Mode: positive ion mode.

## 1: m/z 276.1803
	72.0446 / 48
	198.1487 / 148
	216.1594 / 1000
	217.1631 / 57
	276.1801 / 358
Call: Ion C13H26NO5+, likely [M+H]+ of C13H25NO5; structure open. Eluted at 2.2 min.

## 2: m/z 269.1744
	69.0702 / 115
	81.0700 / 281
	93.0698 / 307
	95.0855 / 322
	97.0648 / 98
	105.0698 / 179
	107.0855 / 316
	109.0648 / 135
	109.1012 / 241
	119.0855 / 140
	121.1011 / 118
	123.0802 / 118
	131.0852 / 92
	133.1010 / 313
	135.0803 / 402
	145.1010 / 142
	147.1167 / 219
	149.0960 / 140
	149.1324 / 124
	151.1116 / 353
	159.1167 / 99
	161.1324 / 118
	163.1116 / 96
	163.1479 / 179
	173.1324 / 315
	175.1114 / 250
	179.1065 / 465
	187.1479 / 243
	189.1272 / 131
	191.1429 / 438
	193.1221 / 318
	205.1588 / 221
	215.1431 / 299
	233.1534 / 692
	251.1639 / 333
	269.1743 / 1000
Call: Ion C15H25O4+, likely [M+H]+ of C15H24O4; structure open. Eluted at 2.4 min.
Structure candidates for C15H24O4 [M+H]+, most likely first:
Deoxydihydro-artemisinin, CC1CCC2C(C)C(O)OC3OC4(C)CCC1C32O4: 0.08
CC1CCC2C(C)COC3OC4(C)CCC1C32OO4: 0.03
something else: 0.89

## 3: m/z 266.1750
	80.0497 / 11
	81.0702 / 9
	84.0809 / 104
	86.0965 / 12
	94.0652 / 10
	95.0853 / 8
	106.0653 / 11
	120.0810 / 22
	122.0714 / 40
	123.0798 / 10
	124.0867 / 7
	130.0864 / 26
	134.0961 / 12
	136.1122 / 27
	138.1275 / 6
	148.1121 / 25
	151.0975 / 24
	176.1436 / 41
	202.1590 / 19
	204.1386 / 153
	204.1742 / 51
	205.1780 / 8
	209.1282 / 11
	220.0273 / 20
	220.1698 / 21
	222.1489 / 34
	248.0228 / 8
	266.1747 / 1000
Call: Ion formula C15H24NO3+; adduct and structure open. Eluted at 2.3 min.

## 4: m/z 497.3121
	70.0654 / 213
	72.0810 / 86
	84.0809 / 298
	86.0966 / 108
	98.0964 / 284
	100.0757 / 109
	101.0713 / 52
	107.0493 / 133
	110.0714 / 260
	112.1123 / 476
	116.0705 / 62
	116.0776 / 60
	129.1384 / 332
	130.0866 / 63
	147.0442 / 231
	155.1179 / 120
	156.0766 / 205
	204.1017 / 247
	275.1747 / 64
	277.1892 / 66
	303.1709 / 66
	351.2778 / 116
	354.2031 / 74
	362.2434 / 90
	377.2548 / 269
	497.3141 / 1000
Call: Ion C28H41N4O4+, likely [M+H]+ of C28H40N4O4; structure open. Eluted at 2.3 min.
Structure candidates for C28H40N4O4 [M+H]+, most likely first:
O=C1CC(c2ccc(O)cc2)NCCCNCCCCN(C(=O)CCc2ccc(O)cc2)CCCN1 (in silico): 0.20
something else: 0.80

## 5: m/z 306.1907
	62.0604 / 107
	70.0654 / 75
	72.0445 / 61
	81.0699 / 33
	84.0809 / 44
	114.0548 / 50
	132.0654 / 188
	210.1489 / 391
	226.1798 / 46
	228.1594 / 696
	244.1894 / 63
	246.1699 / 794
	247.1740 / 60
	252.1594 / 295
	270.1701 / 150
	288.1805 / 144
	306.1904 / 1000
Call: Fragments: 270.1701 C14H24NO4+, 252.1594 C14H22NO3+, 246.1699 C12H24NO4+, 228.1594 C12H22NO3+, 210.1489 C12H20NO2+, 132.0654 C5H10NO3+. Ion C14H28NO6+, likely [M+H]+ of C14H27NO6; structure open. Eluted at 2.3 min.

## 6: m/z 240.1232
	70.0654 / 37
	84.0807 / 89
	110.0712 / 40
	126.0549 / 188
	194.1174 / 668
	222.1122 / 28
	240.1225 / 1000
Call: Ion C12H18NO4+, likely [M+H]+ of C12H17NO4; structure open. Class: Carboxylic acids and derivatives. Eluted at 2.4 min.

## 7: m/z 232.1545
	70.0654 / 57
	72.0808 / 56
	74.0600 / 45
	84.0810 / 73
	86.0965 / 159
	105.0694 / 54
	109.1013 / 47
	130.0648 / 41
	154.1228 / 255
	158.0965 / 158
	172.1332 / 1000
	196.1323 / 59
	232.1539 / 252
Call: Ion formula C11H22NO4+; adduct and structure open. Eluted at 2.2 min.

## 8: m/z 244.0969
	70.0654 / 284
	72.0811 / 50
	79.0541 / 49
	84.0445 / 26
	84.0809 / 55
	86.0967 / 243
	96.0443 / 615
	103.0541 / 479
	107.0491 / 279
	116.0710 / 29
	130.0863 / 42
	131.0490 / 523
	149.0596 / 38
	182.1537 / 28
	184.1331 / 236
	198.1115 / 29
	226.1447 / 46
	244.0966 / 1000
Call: Peaks explained: 131.0490 C9H7O+, 103.0541 C8H7+, 96.0443 C5H6NO+, 70.0654 C4H8N+. Ion formula C14H14NO3+; adduct and structure open. Eluted at 2.2 min.
Structure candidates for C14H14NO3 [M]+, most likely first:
2-(3-hydroxypyridin-1-ium-1-yl)-3-phenylpropanoate, O=C(O)C(Cc1ccccc1)[n+]1cccc(O)c1: 0.30
something else: 0.70

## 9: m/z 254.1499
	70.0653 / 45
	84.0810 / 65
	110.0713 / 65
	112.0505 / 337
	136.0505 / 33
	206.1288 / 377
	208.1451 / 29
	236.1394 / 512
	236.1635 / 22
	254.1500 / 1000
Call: Fragments: 236.1394 C12H18N3O2+, 206.1288 C11H16N3O+, 112.0505 C4H6N3O+. Ion C12H20N3O3+, likely [M+H]+ of C12H19N3O3; structure open. Eluted at 2.3 min.

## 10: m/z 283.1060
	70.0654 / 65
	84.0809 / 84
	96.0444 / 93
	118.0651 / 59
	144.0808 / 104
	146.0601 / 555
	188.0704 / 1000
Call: Ion formula C16H15N2O3+; adduct and structure open. Eluted at 2.3 min.
Structure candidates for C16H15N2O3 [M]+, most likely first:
O=C(O)C(Cc1c[nH]c2ccccc12)[n+]1cccc(O)c1 (in silico): 0.23
something else: 0.77

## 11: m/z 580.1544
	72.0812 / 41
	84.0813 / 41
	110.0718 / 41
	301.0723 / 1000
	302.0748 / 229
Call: Unassigned. Eluted at 2.4 min.

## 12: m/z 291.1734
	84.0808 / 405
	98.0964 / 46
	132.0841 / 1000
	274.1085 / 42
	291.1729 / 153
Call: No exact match. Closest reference: Met-Leu, CSCCC(N)C(=O)NC(CC(C)C)C(=O)O ([M+H]+ 263.1424), shifted by +28.0313 (+C2H4). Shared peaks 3, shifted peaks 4. Likely C13H26N2O3S, observed as [M+H]+. The formula is firmer than the structure. Eluted at 2.2 min.

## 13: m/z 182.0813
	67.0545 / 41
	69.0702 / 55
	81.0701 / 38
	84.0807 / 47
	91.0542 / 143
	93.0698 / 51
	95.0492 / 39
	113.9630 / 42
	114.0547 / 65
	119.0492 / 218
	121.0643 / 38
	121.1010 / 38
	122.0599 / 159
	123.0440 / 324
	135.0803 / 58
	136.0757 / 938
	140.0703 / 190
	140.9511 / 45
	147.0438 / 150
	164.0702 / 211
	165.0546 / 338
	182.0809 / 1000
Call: Ion formula C9H12NO3+; adduct and structure open. Class: Carboxylic acids and derivatives. Eluted at 2.2 min.

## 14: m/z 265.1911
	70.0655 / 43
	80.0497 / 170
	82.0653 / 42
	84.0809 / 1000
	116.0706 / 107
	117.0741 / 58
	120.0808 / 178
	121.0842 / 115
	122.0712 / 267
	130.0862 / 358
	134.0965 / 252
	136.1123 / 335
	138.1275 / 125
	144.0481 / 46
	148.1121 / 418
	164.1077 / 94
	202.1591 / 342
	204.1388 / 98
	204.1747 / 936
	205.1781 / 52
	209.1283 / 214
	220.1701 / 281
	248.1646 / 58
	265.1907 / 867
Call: Tentative composition C15H25N2O2+. Class: Carboxylic acids and derivatives. Eluted at 2.3 min.

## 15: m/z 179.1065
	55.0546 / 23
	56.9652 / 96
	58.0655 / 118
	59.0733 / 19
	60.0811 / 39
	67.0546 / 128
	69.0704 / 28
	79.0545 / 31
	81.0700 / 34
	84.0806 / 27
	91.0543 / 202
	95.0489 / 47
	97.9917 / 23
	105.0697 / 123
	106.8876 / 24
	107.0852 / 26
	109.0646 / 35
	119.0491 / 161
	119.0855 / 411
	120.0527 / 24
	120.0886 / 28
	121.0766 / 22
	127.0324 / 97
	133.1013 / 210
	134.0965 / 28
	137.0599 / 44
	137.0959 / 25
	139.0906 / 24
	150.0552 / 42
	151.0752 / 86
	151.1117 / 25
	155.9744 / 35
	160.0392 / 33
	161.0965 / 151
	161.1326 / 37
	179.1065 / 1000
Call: Ion formula C11H15O2+; adduct and structure open. Eluted at 2.4 min.

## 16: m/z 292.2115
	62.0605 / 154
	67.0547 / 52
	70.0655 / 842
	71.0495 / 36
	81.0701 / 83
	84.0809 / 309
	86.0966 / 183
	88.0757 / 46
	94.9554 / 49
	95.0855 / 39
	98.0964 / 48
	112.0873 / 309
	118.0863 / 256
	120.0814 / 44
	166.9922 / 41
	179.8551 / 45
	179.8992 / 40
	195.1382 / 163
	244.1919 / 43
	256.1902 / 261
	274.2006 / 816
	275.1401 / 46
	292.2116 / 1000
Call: Ion C14H30NO5+, likely [M+H]+ of C14H29NO5; structure open. Eluted at 2.3 min.

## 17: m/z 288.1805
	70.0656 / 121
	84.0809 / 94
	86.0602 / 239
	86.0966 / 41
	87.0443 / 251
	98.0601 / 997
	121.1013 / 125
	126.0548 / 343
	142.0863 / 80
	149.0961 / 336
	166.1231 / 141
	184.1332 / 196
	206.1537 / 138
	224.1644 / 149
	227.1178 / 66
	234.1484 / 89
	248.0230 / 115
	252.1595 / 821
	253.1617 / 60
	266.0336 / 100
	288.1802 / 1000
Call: Ion C14H26NO5+, likely [M+H]+ of C14H25NO5; structure open. Eluted at 2.4 min.

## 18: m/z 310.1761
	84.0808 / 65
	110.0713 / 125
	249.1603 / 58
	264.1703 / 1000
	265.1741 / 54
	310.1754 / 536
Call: Ion C15H24N3O4+, likely [M+H]+ of C15H23N3O4; structure open. Eluted at 2.2 min.
Structure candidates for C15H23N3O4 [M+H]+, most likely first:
CC(=O)CCCCCCC(=O)NC(Cc1cnc[nH]1)C(=O)O (in silico): 0.07
CCCCCCCC(=O)C(=O)NC(Cc1cnc[nH]1)C(=O)O (in silico): 0.05
O=CCCCCCCCC(=O)NC(Cc1cnc[nH]1)C(=O)O (in silico): 0.05
something else: 0.83

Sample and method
Organism: Mus musculus
MS platform: Q Exactive
Study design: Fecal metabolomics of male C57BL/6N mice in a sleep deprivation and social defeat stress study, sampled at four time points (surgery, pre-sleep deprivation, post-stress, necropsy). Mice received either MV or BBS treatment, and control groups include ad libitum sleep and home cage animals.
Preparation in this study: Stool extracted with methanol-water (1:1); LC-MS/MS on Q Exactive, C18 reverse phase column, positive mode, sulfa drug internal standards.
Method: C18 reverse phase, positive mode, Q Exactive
Extract: methanol-water (1:1)
Sleep: ad libitum
Strain: C57BL/6N
Time: post stress
Latitude and longitude as deposited: 42.06 N, 87.67 W
Treatment: MV
Material: stool
Data set: ONR Primary - Stool
Repository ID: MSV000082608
